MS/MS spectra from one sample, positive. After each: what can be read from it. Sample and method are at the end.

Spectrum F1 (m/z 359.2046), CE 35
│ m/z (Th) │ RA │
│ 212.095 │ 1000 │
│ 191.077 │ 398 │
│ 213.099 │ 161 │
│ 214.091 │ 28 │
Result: No confident match or formula. Retention 961 s.

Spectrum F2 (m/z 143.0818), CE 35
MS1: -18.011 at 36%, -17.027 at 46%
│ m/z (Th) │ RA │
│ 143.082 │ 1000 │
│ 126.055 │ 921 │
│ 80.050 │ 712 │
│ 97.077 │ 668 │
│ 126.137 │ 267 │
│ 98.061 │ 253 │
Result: The ion is C6H11N2O2+. (p = 1.00). Retention 952 s.

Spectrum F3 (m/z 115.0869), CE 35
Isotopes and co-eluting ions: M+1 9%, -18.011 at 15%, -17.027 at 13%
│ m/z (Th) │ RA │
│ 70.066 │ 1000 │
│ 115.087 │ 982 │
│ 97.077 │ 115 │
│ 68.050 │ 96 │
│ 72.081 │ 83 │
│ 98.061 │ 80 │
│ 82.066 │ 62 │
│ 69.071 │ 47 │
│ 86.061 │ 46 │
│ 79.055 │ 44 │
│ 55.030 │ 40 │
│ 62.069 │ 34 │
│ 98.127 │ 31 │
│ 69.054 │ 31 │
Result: The ion is C5H11N2O+. (p = 0.99). Retention 953 s.
Structure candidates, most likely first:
- 3-aminopiperidin-2-one, NC1CCCNC1=O as [M+H]+, p=0.19
- Ornithine, NCCCC(N)C(=O)O as [M+H-H2O]+, p=0.05
- prolinamide, NC(=O)C1CCCN1 as [M+H]+, p=0.03
- not listed, p=0.73

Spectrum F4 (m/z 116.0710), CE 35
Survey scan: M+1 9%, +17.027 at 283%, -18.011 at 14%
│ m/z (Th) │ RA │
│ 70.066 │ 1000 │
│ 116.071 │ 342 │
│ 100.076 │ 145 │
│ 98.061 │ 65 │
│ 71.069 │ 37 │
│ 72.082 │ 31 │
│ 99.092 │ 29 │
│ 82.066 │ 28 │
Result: The ion is C5H10NO2+. (p = 1.00). Retention 952 s.

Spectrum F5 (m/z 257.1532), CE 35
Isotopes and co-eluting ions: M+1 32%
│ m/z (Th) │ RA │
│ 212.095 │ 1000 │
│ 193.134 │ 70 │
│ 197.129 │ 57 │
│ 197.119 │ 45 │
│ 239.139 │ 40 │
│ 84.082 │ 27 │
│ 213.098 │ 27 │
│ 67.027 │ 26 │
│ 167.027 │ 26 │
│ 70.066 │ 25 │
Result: No annotation. Retention 954 s.

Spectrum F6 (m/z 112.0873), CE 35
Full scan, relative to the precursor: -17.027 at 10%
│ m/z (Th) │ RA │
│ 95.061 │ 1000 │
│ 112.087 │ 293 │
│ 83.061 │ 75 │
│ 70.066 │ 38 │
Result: The ion is C5H10N3+. Class: Organonitrogen compounds. (p = 1.00). Retention 956 s.

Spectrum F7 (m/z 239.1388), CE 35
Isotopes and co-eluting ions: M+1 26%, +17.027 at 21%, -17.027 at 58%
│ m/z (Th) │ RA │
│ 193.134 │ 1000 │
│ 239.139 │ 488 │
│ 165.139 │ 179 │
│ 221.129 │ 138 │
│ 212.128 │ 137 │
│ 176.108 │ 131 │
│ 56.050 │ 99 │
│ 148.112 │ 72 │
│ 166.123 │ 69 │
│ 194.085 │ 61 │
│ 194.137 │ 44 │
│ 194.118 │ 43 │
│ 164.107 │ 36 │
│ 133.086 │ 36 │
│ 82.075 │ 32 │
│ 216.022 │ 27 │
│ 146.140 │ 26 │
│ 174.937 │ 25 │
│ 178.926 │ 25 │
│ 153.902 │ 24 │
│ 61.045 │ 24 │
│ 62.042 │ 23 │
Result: The ion is C12H19N2O3+. (p = 0.98). Retention 960 s.
Structure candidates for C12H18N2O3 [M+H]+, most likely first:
- O=C(O)C1C2CNCC(C2)C2CCCC(=O)N21, p=0.04
- 2-amino-6-(2-formyl-5-methylpyrrol-1-yl)hexanoic acid, Cc1ccc(C=O)n1CCCCC(N)C(=O)O (in silico), p=0.04
- O=C(O)C1CC2(CN1)CC1(CCCC1)NC2=O, p=0.03
- not listed, p=0.89

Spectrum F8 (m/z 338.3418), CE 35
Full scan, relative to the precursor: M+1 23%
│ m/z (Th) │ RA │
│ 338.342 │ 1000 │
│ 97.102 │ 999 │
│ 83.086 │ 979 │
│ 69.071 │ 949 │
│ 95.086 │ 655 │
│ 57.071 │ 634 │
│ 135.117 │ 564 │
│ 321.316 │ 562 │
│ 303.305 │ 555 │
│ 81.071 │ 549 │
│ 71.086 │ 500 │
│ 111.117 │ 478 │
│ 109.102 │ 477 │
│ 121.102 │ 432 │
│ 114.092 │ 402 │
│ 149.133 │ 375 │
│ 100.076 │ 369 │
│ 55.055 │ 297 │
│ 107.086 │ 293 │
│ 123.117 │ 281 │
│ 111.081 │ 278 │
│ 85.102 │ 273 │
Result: The ion is C22H44NO+. Class: Fatty Acyls. (p = 1.00). Retention 951 s.

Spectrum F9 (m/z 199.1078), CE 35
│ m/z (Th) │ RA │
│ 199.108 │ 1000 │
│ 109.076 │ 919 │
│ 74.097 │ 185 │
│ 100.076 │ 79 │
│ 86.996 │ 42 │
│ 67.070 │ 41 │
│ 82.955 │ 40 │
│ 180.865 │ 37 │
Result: The ion is C9H15N2O3+. (p = 0.99). Retention 954 s.

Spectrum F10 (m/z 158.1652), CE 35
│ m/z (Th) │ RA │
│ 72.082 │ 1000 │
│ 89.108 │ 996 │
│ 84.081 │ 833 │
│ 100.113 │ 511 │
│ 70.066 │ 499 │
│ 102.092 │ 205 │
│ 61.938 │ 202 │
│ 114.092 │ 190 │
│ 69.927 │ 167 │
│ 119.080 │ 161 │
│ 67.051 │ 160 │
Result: C8H20N3+; most likely C8H19N3 as [M+H]+. No structure assigned. Class: Organonitrogen compounds. (p = 0.90). Retention 959 s.
Structure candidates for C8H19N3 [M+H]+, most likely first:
- NCC=CCNCCCCN (in silico), p=0.15
- CNCCCNCC=CCN (in silico), p=0.03
- not listed, p=0.82

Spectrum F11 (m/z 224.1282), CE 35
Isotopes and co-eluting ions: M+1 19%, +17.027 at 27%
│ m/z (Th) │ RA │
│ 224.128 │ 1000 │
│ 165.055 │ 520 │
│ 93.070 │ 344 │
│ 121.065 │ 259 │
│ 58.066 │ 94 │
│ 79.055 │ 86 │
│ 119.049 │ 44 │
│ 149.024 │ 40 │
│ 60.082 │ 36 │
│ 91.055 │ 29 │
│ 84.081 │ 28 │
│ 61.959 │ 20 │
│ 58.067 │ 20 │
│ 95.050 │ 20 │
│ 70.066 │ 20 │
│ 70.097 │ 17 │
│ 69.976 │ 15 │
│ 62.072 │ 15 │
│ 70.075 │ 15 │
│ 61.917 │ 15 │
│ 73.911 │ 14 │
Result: The ion is C12H18NO3+. (p = 1.00). Retention 958 s.
Structure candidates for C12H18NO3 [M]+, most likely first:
- tyrosine betaine, C[N+](C)(C)C(Cc1ccc(O)cc1)C(=O)O, p=0.10
- C[N+](C)(C)CC(OC(=O)O)c1ccccc1 (in silico), p=0.05
- not listed, p=0.85

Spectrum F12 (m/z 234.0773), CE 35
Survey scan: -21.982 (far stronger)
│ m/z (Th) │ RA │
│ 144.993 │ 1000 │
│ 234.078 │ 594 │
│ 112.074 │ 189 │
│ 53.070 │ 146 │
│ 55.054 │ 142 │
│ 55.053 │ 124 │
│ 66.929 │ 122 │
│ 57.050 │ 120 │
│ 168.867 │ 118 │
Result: The ion is C7H17NNaO4S+. This ion alone may not settle the call. (p = 0.98). Retention 963 s.

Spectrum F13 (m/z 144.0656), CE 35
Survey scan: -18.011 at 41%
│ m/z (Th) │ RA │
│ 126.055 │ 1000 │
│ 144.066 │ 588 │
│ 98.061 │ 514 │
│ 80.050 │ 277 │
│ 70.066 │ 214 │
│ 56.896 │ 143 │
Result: C6H10NO3+; most likely C6H9NO3 as [M+H]+. No structure assigned. (p = 0.89). Retention 953 s.

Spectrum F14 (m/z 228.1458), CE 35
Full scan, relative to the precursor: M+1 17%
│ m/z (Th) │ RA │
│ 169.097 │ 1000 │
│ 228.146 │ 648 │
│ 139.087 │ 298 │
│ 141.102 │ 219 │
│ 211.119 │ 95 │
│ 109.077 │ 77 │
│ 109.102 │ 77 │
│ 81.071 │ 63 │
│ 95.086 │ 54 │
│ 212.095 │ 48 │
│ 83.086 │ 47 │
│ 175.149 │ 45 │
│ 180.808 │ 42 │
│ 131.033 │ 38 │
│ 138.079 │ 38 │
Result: C9H18N5O2+; most likely C9H17N5O2 as [M+H]+. No structure assigned. Class: Carboxylic acids and derivatives. (p = 0.91). Retention 949 s.
Structure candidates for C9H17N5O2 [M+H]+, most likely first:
- CC1NC(=O)C(CCCNC(=N)N)NC1=O (in silico), p=0.15
- CCN1C(=O)NC(=O)C1CCCN=C(N)N, p=0.03
- not listed, p=0.82

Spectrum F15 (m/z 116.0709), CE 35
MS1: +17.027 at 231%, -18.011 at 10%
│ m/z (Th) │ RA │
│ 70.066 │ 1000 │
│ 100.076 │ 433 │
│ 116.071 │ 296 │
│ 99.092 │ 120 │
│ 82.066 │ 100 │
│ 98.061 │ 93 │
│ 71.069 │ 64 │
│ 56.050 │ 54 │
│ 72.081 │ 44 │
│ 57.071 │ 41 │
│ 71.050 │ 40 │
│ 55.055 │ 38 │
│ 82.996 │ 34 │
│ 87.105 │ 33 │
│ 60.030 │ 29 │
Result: The ion is C5H10NO2+. Class: Carboxylic acids and derivatives. Possibly formed in the source. (p = 0.99). Retention 963 s.

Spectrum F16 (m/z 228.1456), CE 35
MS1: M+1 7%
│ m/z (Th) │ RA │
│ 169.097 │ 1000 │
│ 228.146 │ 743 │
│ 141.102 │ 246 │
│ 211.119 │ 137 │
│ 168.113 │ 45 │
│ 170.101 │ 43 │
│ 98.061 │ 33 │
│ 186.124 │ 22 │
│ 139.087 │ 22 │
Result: C9H18N5O2+; most likely C9H17N5O2 as [M+H]+. No structure assigned. Class: Carboxylic acids and derivatives. (p = 0.99). Retention 960 s.
Structure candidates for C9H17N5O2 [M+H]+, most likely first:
- CC1NC(=O)C(CCCNC(=N)N)NC1=O (in silico), p=0.15
- CCN1C(=O)NC(=O)C1CCCN=C(N)N, p=0.03
- not listed, p=0.82

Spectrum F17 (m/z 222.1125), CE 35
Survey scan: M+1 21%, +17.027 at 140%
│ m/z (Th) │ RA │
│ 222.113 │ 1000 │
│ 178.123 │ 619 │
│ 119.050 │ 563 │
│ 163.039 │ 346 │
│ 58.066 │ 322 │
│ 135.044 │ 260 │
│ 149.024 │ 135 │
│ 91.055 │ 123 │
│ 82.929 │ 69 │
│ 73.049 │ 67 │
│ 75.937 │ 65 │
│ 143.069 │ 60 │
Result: The ion is C12H16NO3+. (p = 1.00). Retention 955 s.
Structure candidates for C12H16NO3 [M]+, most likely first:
- C[N+](C)(C)CC(=O)c1ccc(C(=O)O)cc1 (in silico), p=0.09
- C[N+](C)(C)C(C(=O)O)C(=O)c1ccccc1 (in silico), p=0.07
- not listed, p=0.84

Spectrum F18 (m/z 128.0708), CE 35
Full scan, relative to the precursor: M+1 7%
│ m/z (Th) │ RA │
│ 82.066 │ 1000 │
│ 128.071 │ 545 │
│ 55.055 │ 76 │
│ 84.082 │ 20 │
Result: The ion is C6H10NO2+. (p = 1.00). Retention 959 s.
Structure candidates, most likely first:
- O=C(O)C1=NCCCC1 as [M+H]+, p=0.08
- Isoguvacine, O=C(O)C1=CCNCC1 as [M+H]+, p=0.07
- O=C(O)C1CCC(O)CN1 as [M+H-H2O]+, p=0.04
- 4-Methylene-proline, C=C1CNC(C(=O)O)C1 as [M+H]+, p=0.04
- not listed, p=0.77

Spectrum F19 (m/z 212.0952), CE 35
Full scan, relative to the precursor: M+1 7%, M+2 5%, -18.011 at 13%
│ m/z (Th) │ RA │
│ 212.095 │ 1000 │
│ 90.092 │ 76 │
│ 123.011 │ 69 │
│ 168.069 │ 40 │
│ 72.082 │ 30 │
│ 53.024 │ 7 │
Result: The ion is C7H18NO4S+. Class: Organic sulfonic acids and derivatives. (p = 1.00). Retention 963 s.

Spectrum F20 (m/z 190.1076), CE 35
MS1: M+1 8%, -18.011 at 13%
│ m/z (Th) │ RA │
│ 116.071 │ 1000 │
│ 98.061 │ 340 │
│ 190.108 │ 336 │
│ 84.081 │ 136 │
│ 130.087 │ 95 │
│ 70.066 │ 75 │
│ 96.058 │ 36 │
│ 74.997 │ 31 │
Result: The ion is C8H16NO4+. (p = 1.00). Retention 950 s.

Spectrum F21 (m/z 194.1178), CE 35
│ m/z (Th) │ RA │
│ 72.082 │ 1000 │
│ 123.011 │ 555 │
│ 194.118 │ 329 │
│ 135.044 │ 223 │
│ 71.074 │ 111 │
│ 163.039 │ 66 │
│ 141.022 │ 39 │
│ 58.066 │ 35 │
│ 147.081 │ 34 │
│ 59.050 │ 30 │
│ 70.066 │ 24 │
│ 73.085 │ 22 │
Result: The ion is C11H16NO2+. (p = 1.00). Retention 963 s.

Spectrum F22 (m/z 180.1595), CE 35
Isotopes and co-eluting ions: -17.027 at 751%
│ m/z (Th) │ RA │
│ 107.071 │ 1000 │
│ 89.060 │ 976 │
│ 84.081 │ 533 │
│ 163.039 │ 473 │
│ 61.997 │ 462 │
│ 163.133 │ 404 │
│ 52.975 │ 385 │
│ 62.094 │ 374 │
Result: The ion is C8H22NO3+. (p = 1.00). Retention 958 s.

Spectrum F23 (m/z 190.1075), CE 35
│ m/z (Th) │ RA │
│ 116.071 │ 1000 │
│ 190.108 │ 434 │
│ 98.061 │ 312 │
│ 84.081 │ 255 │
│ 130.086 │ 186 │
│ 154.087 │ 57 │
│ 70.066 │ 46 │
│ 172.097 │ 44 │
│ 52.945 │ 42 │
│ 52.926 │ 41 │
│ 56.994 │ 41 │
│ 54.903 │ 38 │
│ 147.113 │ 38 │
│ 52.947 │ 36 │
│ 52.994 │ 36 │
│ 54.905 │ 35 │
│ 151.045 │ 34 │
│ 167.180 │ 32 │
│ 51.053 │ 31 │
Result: The ion is C8H16NO4+. Class: Carboxylic acids and derivatives. (p = 1.00). Retention 961 s.

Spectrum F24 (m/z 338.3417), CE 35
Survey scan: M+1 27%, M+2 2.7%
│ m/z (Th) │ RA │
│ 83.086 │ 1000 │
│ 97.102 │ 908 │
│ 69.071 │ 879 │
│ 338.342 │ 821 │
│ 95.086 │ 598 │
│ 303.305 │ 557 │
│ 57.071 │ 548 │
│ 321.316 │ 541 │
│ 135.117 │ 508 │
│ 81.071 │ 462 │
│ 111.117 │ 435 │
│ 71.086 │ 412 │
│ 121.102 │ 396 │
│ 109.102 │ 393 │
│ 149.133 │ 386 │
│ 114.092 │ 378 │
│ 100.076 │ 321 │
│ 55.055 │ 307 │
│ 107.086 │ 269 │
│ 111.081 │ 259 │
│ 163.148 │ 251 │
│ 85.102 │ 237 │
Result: The ion is C22H44NO+. Class: Fatty Acyls. (p = 1.00). Retention 961 s.

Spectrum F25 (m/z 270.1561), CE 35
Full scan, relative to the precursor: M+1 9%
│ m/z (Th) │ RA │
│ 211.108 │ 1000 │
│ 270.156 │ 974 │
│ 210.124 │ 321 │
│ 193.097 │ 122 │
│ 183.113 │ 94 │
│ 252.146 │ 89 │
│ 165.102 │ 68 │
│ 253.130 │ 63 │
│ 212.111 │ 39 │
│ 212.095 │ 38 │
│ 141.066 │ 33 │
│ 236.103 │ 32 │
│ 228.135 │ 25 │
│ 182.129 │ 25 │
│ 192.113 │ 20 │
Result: C11H20N5O3+; most likely C11H19N5O3 as [M+H]+. No structure assigned. Class: Carboxylic acids and derivatives. (p = 0.98). Retention 962 s.

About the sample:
Species: Bacteroides thetaiotaomicron
Mass spectrometer: Thermo Q-Exactive HF
Preparation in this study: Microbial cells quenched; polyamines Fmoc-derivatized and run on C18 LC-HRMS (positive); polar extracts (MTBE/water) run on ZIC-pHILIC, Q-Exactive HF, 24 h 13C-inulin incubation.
Strain: ATCC 29148
Material: microbial cells
Method: HILIC-HRMS
Time: 24 h
Treatment: 13C-labelled inulin tracer
Title: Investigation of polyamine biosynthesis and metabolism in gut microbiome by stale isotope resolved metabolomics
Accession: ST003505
